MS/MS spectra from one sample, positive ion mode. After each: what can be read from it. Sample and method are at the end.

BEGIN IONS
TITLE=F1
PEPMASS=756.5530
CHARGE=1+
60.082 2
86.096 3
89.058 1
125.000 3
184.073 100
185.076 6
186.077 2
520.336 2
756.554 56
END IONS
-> phosphatidylcholine; PC 34:3; C42H78NO8P; [M+H]+. Sum composition; the individual chains are not resolved. Retention 1117 s.

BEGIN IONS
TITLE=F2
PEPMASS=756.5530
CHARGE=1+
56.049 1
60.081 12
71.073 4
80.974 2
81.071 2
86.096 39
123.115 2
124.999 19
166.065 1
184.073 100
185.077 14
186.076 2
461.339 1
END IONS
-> Fragments are those of a phosphatidylcholine. Mass fits PC 34:3, C42H78NO8P, as [M+H]+. Retention 1118 s.

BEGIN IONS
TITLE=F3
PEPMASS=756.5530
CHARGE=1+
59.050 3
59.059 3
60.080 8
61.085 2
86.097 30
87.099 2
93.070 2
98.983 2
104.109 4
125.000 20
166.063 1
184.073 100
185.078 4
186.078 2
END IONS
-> Fragment formulas: 184.073 C5H15NO4P+, 125.000 C2H6O4P+, 86.097 C5H12N+. Lipid: PC 34:3 (C42H78NO8P, [M+H]+). Retention 1119 s.

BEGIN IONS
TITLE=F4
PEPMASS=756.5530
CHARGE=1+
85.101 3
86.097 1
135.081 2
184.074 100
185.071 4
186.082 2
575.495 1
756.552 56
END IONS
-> Level 3: PC 34:3 | C42H78NO8P | [M+H]+. Only the total of carbons and double bonds is known. Retention 1123 s.

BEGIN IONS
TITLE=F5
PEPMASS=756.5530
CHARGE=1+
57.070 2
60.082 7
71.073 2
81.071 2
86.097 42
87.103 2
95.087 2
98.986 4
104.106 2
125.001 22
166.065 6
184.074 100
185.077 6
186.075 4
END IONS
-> Peaks explained: 184.074 C5H15NO4P+, 86.097 C5H12N+, 60.082 C3H10N+. [M+H]+ of PC 34:3, C42H78NO8P (rule-based lipid annotation). Retention 1123 s.

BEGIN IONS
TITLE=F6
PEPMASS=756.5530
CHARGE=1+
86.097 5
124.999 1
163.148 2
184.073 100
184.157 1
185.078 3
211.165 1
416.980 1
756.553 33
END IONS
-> Fragments: 184.073 C5H15NO4P+, 86.097 C5H12N+. Lipid: PC 34:3 (C42H78NO8P, [M+H]+). Sum composition; the individual chains are not resolved. Retention 1126 s.

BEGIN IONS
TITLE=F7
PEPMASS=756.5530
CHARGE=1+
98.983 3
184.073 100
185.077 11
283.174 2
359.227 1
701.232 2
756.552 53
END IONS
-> PC 34:3, C42H78NO8P, [M+H]+; phosphatidylcholine by its class-specific fragments. Retention 1130 s.

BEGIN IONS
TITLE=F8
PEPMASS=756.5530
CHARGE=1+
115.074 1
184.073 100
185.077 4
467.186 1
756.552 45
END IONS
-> Likely formula C42H78NO8P ([M+H]+, ion C42H79NO8P+). Class: Glycerophospholipids. Retention 1131 s.

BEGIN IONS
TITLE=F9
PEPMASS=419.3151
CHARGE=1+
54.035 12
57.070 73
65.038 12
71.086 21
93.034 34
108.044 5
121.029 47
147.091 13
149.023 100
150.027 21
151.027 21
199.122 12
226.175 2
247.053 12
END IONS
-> Peaks explained: 149.023 C8H5O3+, 121.029 C7H5O2+, 93.034 C6H5O+, 71.086 C5H11+, 65.038 C5H5+, 57.070 C4H9+. Level 2: Diisononyl phthalate | C26H42O4 | [M+H]+ | C(CCCCC(C)C)COC(=O)c1ccccc1C(=O)OCCCCCCC(C)C No standard was run, so an isomer is possible. Class: Benzenoids / Benzene and substituted derivatives. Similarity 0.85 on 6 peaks. Retention 1131 s.

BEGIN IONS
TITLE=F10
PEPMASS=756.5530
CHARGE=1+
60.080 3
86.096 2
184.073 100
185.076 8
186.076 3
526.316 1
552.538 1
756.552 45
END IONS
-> Fragments are those of a phosphatidylcholine. Mass fits PC 34:3, C42H78NO8P, as [M+H]+. Sum composition; the individual chains are not resolved. Retention 1135 s.

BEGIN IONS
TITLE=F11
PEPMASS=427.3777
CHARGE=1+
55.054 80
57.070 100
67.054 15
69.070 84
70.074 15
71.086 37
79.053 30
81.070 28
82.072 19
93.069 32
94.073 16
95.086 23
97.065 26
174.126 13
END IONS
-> Likely formula C26H50O4 ([M+H]+, ion C26H51O4+). Class: Fatty Acyls. Retention 1137 s.

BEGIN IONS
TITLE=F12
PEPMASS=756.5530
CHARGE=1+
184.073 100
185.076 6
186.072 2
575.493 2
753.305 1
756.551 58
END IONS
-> Level 3: PC 34:3 | C42H78NO8P | [M+H]+. Only the total of carbons and double bonds is known. Retention 1137 s.

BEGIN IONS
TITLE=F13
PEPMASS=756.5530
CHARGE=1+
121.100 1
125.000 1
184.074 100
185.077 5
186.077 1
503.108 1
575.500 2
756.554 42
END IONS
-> [M+H]+ of PC 34:3, C42H78NO8P (rule-based lipid annotation). Sum composition; the individual chains are not resolved. Retention 1139 s.

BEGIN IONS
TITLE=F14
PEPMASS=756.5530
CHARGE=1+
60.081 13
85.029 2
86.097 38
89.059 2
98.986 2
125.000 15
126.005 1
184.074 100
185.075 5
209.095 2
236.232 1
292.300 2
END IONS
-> Fragment formulas: 184.074 C5H15NO4P+, 125.000 C2H6O4P+, 86.097 C5H12N+. Lipid: PC 34:3 (C42H78NO8P, [M+H]+). Retention 1139 s.

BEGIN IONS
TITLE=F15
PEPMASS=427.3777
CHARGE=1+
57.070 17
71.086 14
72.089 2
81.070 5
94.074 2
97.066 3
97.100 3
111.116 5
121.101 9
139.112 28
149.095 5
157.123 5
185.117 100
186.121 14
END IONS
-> Assigned ions: 185.117 C10H17O3+, 139.112 C9H15O+. Likely formula C26H50O4 ([M+H]+, ion C26H51O4+). Class: Fatty Acyls. Retention 1140 s.
Possible structures for C26H50O4 [M+H]+ (probability): bis (2ethylhexyl) sebacate, CCCCC(CC)COC(=O)CCCCCCCCC(=O)OCC(CC)CCCC 0.21 | Dioctyl sebacate, CCCCCCCCOC(=O)CCCCCCCCC(=O)OCCCCCCCC 0.08 | not listed 0.71

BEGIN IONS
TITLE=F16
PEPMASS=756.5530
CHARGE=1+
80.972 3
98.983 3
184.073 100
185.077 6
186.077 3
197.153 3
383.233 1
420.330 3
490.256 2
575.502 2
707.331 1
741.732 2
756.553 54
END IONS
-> Fragments are those of a phosphatidylcholine. Mass fits PC 34:3, C42H78NO8P, as [M+H]+. Only the total of carbons and double bonds is known. Retention 1143 s.

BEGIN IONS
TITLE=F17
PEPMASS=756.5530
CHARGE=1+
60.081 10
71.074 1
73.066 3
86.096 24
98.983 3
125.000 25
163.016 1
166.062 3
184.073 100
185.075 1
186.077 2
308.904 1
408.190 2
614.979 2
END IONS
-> Assigned ions: 184.073 C5H15NO4P+, 125.000 C2H6O4P+. Lipid: PC 34:3 (C42H78NO8P, [M+H]+). Retention 1143 s.

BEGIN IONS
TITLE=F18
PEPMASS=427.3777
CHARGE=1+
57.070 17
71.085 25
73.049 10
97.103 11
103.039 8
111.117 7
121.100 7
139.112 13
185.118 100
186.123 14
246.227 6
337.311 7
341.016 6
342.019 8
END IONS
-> Peaks explained: 185.118 C10H17O3+, 71.085 C5H11+. Likely formula C26H50O4 ([M+H]+, ion C26H51O4+). Class: Fatty Acyls. Retention 1144 s.
Possible structures for C26H50O4 [M+H]+ (probability): bis (2ethylhexyl) sebacate, CCCCC(CC)COC(=O)CCCCCCCCC(=O)OCC(CC)CCCC 0.21 | Dioctyl sebacate, CCCCCCCCOC(=O)CCCCCCCCC(=O)OCCCCCCCC 0.08 | not listed 0.71

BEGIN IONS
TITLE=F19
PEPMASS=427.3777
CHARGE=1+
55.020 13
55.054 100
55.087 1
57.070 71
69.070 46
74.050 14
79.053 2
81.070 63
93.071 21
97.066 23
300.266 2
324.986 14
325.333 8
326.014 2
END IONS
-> Assigned ions: 57.070 C4H9+, 55.054 C4H7+. Likely formula C26H50O4 ([M+H]+, ion C26H51O4+). Class: Fatty Acyls. Retention 1145 s.

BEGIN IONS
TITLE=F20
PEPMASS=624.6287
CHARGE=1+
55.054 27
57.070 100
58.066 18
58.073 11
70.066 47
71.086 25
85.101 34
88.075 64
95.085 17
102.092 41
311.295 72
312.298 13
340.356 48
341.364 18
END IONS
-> Assigned ions: 88.075 C4H10NO+, 70.066 C4H8N+, 57.070 C4H9+. Composition C40H82NO3+; not identified further. Retention 1149 s.
Possible structures for C40H81NO3 [M+H]+ (probability): 2-[2-hydroxyethyl(octadecyl)amino]ethyl octadecanoate, CCCCCCCCCCCCCCCCCCN(CCO)CCOC(=O)CCCCCCCCCCCCCCCCC 0.48 | not listed 0.52

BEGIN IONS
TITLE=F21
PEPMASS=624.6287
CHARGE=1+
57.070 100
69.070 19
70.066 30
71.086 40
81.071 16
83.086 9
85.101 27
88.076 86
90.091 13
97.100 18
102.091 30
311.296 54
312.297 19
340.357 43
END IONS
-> Fragment formulas: 340.357 C22H46NO+, 88.076 C4H10NO+, 57.070 C4H9+. Composition C40H82NO3+; not identified further. Retention 1151 s.
Possible structures for C40H81NO3 [M+H]+ (probability): 2-[2-hydroxyethyl(octadecyl)amino]ethyl octadecanoate, CCCCCCCCCCCCCCCCCCN(CCO)CCOC(=O)CCCCCCCCCCCCCCCCC 0.48 | not listed 0.52

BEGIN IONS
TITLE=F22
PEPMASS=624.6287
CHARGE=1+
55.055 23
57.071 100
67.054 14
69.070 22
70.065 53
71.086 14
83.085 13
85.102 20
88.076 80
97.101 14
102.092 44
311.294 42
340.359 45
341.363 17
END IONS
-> Fragment formulas: 88.076 C4H10NO+, 70.065 C4H8N+, 57.071 C4H9+. Composition C40H82NO3+; not identified further. Class: Fatty Acyls. Retention 1153 s.
Possible structures for C40H81NO3 [M+H]+ (probability): 2-[2-hydroxyethyl(octadecyl)amino]ethyl octadecanoate, CCCCCCCCCCCCCCCCCCN(CCO)CCOC(=O)CCCCCCCCCCCCCCCCC 0.48 | not listed 0.52

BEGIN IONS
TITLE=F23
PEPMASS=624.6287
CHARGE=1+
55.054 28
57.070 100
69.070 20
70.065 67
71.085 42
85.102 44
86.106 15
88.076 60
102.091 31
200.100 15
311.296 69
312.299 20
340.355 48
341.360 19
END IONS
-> Main product ions: 88.076 C4H10NO+, 85.102 C6H13+, 70.065 C4H8N+, 57.070 C4H9+. Composition C40H82NO3+; not identified further. Class: Fatty Acyls. Retention 1160 s.
Possible structures for C40H81NO3 [M+H]+ (probability): 2-[2-hydroxyethyl(octadecyl)amino]ethyl octadecanoate, CCCCCCCCCCCCCCCCCCN(CCO)CCOC(=O)CCCCCCCCCCCCCCCCC 0.48 | not listed 0.52

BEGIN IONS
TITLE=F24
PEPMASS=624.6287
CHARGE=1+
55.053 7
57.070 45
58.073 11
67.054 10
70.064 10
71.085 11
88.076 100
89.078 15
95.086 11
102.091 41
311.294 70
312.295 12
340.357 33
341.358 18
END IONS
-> Peaks explained: 311.294 C20H39O2+, 88.076 C4H10NO+. Composition C40H82NO3+; not identified further. Class: Fatty Acyls. Retention 1169 s.
Possible structures for C40H81NO3 [M+H]+ (probability): 2-[2-hydroxyethyl(octadecyl)amino]ethyl octadecanoate, CCCCCCCCCCCCCCCCCCN(CCO)CCOC(=O)CCCCCCCCCCCCCCCCC 0.48 | not listed 0.52

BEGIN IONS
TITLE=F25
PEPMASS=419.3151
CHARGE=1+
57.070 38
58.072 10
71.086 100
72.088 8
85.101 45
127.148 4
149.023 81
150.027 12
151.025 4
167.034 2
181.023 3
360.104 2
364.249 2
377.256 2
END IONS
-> Peaks explained: 149.023 C8H5O3+, 85.101 C6H13+, 71.086 C5H11+, 57.070 C4H9+. Formula C26H42O4 ([M+H]+), rings plus double bonds: 6. No structure assigned. Retention 1179 s.

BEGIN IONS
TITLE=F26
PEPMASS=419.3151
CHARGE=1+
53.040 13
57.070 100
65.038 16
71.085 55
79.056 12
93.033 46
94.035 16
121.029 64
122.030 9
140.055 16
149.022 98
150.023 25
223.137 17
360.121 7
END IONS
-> Main product ions: 149.022 C8H5O3+, 121.029 C7H5O2+, 93.033 C6H5O+, 71.085 C5H11+, 65.038 C5H5+, 57.070 C4H9+. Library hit: Diisononyl phthalate; C26H42O4; [M+H]+; CC(C)CCCCCCOC(=O)c1ccccc1C(=O)OCCCCCCC(C)C. Regioisomers cannot be ruled out by MS2. Compound class: Benzenoids / Benzene and substituted derivatives. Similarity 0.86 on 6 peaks. Retention 1179 s.

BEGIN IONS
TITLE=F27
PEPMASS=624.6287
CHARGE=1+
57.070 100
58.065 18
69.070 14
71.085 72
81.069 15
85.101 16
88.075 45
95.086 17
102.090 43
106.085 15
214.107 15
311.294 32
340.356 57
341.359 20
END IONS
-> Peaks explained: 340.356 C22H46NO+, 311.294 C20H39O2+, 88.075 C4H10NO+, 71.085 C5H11+, 58.065 C3H8N+, 57.070 C4H9+. Composition C40H82NO3+; not identified further. Class: Fatty Acyls. Retention 1180 s.
Possible structures for C40H81NO3 [M+H]+ (probability): 2-[2-hydroxyethyl(octadecyl)amino]ethyl octadecanoate, CCCCCCCCCCCCCCCCCCN(CCO)CCOC(=O)CCCCCCCCCCCCCCCCC 0.48 | not listed 0.52

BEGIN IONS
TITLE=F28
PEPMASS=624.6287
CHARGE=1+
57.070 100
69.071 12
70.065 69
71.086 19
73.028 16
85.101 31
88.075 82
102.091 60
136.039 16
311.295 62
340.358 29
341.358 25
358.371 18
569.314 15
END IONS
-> Peaks explained: 88.075 C4H10NO+, 70.065 C4H8N+, 57.070 C4H9+. Composition C40H82NO3+; not identified further. Class: Fatty Acyls. Retention 1181 s.
Possible structures for C40H81NO3 [M+H]+ (probability): 2-[2-hydroxyethyl(octadecyl)amino]ethyl octadecanoate, CCCCCCCCCCCCCCCCCCN(CCO)CCOC(=O)CCCCCCCCCCCCCCCCC 0.48 | not listed 0.52

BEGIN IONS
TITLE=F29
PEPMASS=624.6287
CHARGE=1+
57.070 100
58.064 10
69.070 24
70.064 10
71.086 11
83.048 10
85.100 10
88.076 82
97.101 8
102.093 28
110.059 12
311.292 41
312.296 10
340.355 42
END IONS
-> Peaks explained: 88.076 C4H10NO+, 69.070 C5H9+, 57.070 C4H9+. Composition C40H82NO3+; not identified further. Class: Fatty Acyls. Retention 1183 s.
Possible structures for C40H81NO3 [M+H]+ (probability): 2-[2-hydroxyethyl(octadecyl)amino]ethyl octadecanoate, CCCCCCCCCCCCCCCCCCN(CCO)CCOC(=O)CCCCCCCCCCCCCCCCC 0.48 | not listed 0.52

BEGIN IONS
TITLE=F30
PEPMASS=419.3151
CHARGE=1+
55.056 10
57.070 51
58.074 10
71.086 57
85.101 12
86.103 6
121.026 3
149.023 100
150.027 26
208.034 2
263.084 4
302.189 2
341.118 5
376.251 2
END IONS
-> Assigned ions: 149.023 C8H5O3+, 71.086 C5H11+, 57.070 C4H9+. Level 2: Diisononyl phthalate | C26H42O4 | [M+H]+ | CC(C)CCCCCCOC(=O)c1ccccc1C(=O)OCCCCCCC(C)C Isomers are not excluded. Belongs to Benzenoids > Benzene and substituted derivatives. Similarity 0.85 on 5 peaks. Retention 1183 s.

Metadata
Organism or sample type: Tolypocladium inflatum
Mass spectrometer: 6545 Q-TOF LC/MS
Preparation in this study: Fungal extracts were prefractionated and further separated by HPLC; fractions analysed on an Agilent 6545 Q-TOF LC/MS.
Dataset: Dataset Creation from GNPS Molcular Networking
